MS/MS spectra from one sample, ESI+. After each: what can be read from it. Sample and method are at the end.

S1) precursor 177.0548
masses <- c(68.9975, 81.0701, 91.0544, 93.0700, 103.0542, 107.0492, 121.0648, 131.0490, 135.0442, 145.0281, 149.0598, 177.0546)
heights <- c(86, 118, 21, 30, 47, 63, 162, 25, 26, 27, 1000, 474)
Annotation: Composition C10H9O3+; not identified further. Likely class: Benzofurans. (p = 1.00). Elutes at 168 s.
Peaks: 177.0546 precursor; 149.0598 C9H9O2+ (loss of CO); 121.0648 C8H9O+ (loss of C2O2); 107.0492 C7H7O+ (loss of C3H2O2); 103.0542 C8H7+ (loss of C2H2O3); 68.9975 C3HO2+

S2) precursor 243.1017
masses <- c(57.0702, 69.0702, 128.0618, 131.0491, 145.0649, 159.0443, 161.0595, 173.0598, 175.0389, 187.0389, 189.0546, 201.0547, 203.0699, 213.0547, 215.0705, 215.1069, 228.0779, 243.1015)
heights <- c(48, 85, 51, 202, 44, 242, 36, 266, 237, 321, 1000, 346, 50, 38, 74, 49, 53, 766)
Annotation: Composition C15H15O3+; not identified further. Likely class: Coumarins and derivatives. (p = 1.00). Elutes at 153 s.
Peaks: 243.1015 precursor; 215.1069 C14H15O2+ (loss of CO); 215.0705 C13H11O3+ (loss of C2H4); 203.0699 C12H11O3+ (loss of C3H4); 201.0547 C12H9O3+ (loss of C3H6); 189.0546 C11H9O3+ (loss of C4H6); 187.0389 C11H7O3+ (loss of C4H8); 175.0389 C10H7O3+ (loss of C5H8); 173.0598 C11H9O2+ (loss of C4H6O); 159.0443 C10H7O2+ (loss of C5H8O); 145.0649 C10H9O+ (loss of C5H6O2); 131.0491 C9H7O+; 69.0702 C5H9+; 57.0702 C4H9+

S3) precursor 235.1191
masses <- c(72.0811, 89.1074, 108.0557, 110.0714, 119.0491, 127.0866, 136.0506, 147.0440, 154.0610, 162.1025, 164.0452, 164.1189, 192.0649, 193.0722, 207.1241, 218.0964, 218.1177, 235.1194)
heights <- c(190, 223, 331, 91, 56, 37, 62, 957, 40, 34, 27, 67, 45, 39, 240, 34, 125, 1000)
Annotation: Composition C11H15N4O2+; not identified further. Likely class: Carboxylic acids and derivatives. (p = 0.99). Elutes at 146 s.
Peaks: 235.1194 precursor; 207.1241 C10H15N4O+ (loss of CO); 193.0722 C8H9N4O2+ (loss of C3H6); 164.1189 C9H14N3+ (loss of C2HNO2); 154.0610 C6H8N3O2+ (loss of C5H7N); 147.0440 C9H7O2+ (loss of C2H8N4); 136.0506 C6H6N3O+ (loss of C5H9NO); 119.0491 C8H7O+; 110.0714 C5H8N3+; 108.0557 C5H6N3+; 72.0811 C4H10N+

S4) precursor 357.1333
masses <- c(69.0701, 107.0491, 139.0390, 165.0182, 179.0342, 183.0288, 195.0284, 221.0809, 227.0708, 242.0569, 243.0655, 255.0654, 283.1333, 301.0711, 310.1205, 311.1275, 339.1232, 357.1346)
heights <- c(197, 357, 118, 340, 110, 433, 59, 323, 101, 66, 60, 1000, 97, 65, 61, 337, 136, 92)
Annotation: Composition C20H21O6+; not identified further. (p = 1.00). Elutes at 154 s.
Peaks: 357.1346 precursor; 339.1232 C20H19O5+ (loss of H2O); 311.1275 C19H19O4+ (loss of CH2O2); 301.0711 C16H13O6+ (loss of C4H8); 283.1333 C18H19O3+ (loss of C2H2O3); 255.0654 C15H11O4+; 243.0655 C14H11O4+; 227.0708 C14H11O3+; 221.0809 C12H13O4+; 195.0284 C9H7O5+; 183.0288 C8H7O5+; 179.0342 C9H7O4+; 165.0182 C8H5O4+; 139.0390 C7H7O3+; 107.0491 C7H7O+; 69.0701 C5H9+

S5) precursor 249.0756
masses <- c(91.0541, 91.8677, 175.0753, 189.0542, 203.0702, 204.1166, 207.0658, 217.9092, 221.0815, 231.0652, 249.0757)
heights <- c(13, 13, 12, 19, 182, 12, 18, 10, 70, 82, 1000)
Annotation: C13H13O5+; most likely C13H12O5 as [M+H]+. No structure assigned. (p = 0.74). Elutes at 154 s.
Peaks: 249.0757 precursor; 231.0652 C13H11O4+ (loss of H2O); 221.0815 C12H13O4+ (loss of CO); 207.0658 C11H11O4+ (loss of C2H2O); 203.0702 C12H11O3+ (loss of CH2O2); 189.0542 C11H9O3+ (loss of C2H4O2); 175.0753 C11H11O2+ (loss of C2H2O3); 91.0541 C7H7+

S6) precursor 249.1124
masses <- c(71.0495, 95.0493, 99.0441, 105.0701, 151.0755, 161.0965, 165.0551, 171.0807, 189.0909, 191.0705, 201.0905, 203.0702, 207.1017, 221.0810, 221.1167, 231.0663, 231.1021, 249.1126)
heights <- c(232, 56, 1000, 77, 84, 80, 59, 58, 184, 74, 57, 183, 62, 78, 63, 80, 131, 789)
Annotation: Composition C14H17O4+; not identified further. (p = 1.00). Elutes at 168 s.
Peaks: 249.1126 precursor; 231.1021 C14H15O3+ (loss of H2O); 221.1167 C13H17O3+ (loss of CO); 221.0810 C12H13O4+ (loss of C2H4); 207.1017 C12H15O3+ (loss of C2H2O); 203.0702 C12H11O3+ (loss of C2H6O); 201.0905 C13H13O2+ (loss of CH4O2); 191.0705 C11H11O3+ (loss of C3H6O); 189.0909 C12H13O2+ (loss of C2H4O2); 171.0807 C12H11O+ (loss of C2H6O3); 165.0551 C9H9O3+ (loss of C5H8O); 161.0965 C11H13O+ (loss of C3H4O3); 151.0755 C9H11O2+ (loss of C5H6O2); 105.0701 C8H9+; 99.0441 C5H7O2+; 95.0493 C6H7O+; 71.0495 C4H7O+

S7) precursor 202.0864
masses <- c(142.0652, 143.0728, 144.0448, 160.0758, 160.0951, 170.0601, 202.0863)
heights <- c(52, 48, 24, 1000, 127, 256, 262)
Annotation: Composition C12H12NO2+; not identified further. Likely class: Indoles and derivatives. (p = 1.00). Elutes at 171 s.
Peaks: 202.0863 precursor; 170.0601 C11H8NO+ (loss of CH4O); 160.0758 C10H10NO+ (loss of C2H2O); 142.0652 C10H8N+ (loss of C2H4O2)

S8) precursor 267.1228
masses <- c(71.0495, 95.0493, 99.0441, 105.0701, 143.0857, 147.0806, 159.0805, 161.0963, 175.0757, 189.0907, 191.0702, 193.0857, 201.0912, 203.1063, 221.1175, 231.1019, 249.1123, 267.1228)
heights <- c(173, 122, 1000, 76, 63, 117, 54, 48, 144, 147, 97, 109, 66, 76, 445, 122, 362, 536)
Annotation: Composition C14H19O5+; not identified further. (p = 0.99). Elutes at 165 s.
Peaks: 267.1228 precursor; 249.1123 C14H17O4+ (loss of H2O); 231.1019 C14H15O3+ (loss of 2 H2O); 221.1175 C13H17O3+ (loss of CH2O2); 203.1063 C13H15O2+ (loss of CH2O2 + H2O); 201.0912 C13H13O2+ (loss of CH6O3); 193.0857 C11H13O3+ (loss of C3H6O2); 191.0702 C11H11O3+ (loss of C3H8O2); 189.0907 C12H13O2+ (loss of C2H6O3); 175.0757 C11H11O2+ (loss of C3H8O3); 161.0963 C11H13O+; 159.0805 C11H11O+; 147.0806 C10H11O+; 143.0857 C11H11+; 105.0701 C8H9+; 99.0441 C5H7O2+; 95.0493 C6H7O+; 71.0495 C4H7O+

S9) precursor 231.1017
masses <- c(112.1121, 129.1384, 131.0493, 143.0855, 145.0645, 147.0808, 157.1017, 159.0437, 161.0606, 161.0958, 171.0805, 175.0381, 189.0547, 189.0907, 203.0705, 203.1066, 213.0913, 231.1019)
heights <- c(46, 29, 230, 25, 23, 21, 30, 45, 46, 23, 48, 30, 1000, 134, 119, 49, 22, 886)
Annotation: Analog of Murrayone (C=C(C)C(=O)Cc1c(OC)ccc2ccc(=O)oc12); mass difference -27.9949, -CO. Formula C14H14O3, [M+H]+. The scaffold is a hypothesis. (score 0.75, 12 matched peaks). Elutes at 165 s.
Peaks: 231.1019 precursor; 213.0913 C14H13O2+ (loss of H2O); 203.1066 C13H15O2+ (loss of CO); 203.0705 C12H11O3+ (loss of C2H4); 189.0907 C12H13O2+ (loss of C2H2O); 189.0547 C11H9O3+ (loss of C3H6); 175.0381 C10H7O3+ (loss of C4H8); 171.0805 C12H11O+ (loss of C2H4O2); 161.0958 C11H13O+ (loss of C3H2O2); 161.0606 C10H9O2+ (loss of C4H6O); 159.0437 C10H7O2+ (loss of C4H8O); 157.1017 C12H13+ (loss of C2H2O3); 145.0645 C10H9O+ (loss of C4H6O2); 131.0493 C9H7O+

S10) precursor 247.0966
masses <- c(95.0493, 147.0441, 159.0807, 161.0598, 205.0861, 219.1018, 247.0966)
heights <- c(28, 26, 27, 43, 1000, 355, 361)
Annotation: Composition C14H15O4+; not identified further. (p = 0.98). Elutes at 157 s.
Peaks: 247.0966 precursor; 219.1018 C13H15O3+ (loss of CO); 205.0861 C12H13O3+ (loss of C2H2O); 161.0598 C10H9O2+ (loss of C4H6O2)

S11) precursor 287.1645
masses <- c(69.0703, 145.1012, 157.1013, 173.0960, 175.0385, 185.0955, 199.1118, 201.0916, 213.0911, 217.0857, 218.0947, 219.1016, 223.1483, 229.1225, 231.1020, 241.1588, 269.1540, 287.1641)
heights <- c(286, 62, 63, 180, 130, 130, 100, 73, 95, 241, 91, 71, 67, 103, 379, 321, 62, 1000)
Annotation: Composition C18H23O3+; not identified further. (p = 0.99). Elutes at 169 s.
Peaks: 287.1641 precursor; 269.1540 C18H21O2+ (loss of H2O); 241.1588 C17H21O+ (loss of CH2O2); 231.1020 C14H15O3+ (loss of C4H8); 229.1225 C15H17O2+ (loss of C3H6O); 223.1483 C17H19+ (loss of CH2O2 + H2O); 219.1016 C13H15O3+ (loss of C5H8); 218.0947 C13H14O3+•; 217.0857 C13H13O3+ (loss of C5H10); 213.0911 C14H13O2+ (loss of C4H10O); 201.0916 C13H13O2+ (loss of C5H10O); 199.1118 C14H15O+ (loss of C4H8O2); 185.0955 C13H13O+; 175.0385 C10H7O3+; 173.0960 C12H13O+; 157.1013 C12H13+; 145.1012 C11H13+; 69.0703 C5H9+

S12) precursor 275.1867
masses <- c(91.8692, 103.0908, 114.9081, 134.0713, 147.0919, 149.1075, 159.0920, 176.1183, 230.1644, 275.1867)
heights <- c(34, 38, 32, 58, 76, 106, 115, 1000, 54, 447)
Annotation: C15H23N4O+; most likely C15H22N4O as [M+H]+. No structure assigned. Likely class: Carboxylic acids and derivatives. (p = 0.98). Elutes at 147 s.
Peaks: 275.1867 precursor; 230.1644 C14H20N3+ (loss of CH3NO); 176.1183 C10H14N3+ (loss of C5H9NO); 159.0920 C10H11N2+; 149.1075 C9H13N2+; 147.0919 C9H11N2+; 134.0713 C7H8N3+

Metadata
Instrument: Q Exactive
Preparation in this study: Pooled natural product library plates 8, 10, 18, 20 and 28 analysed by LC-MS/MS on a Q Exactive with varying in-source fragmentation energies and ddMS2 collision energies.
Study design: Benchmarking dataset of NIH natural product library plates pooled and run on a Q Exactive. Runs vary in in-source fragmentation energy and MS2 collision energy. No biological groups are compared.
Sample: method: ddMS2 collision energy 20 eV with in-source fragmentation; material: NIH natural products library pooled plates 8, 10, 18, 20, 28; run type: standard
Project: IIN - Benchmarking dataset - NIH Natural Products - Dilutions and in-source fragmentation experiments
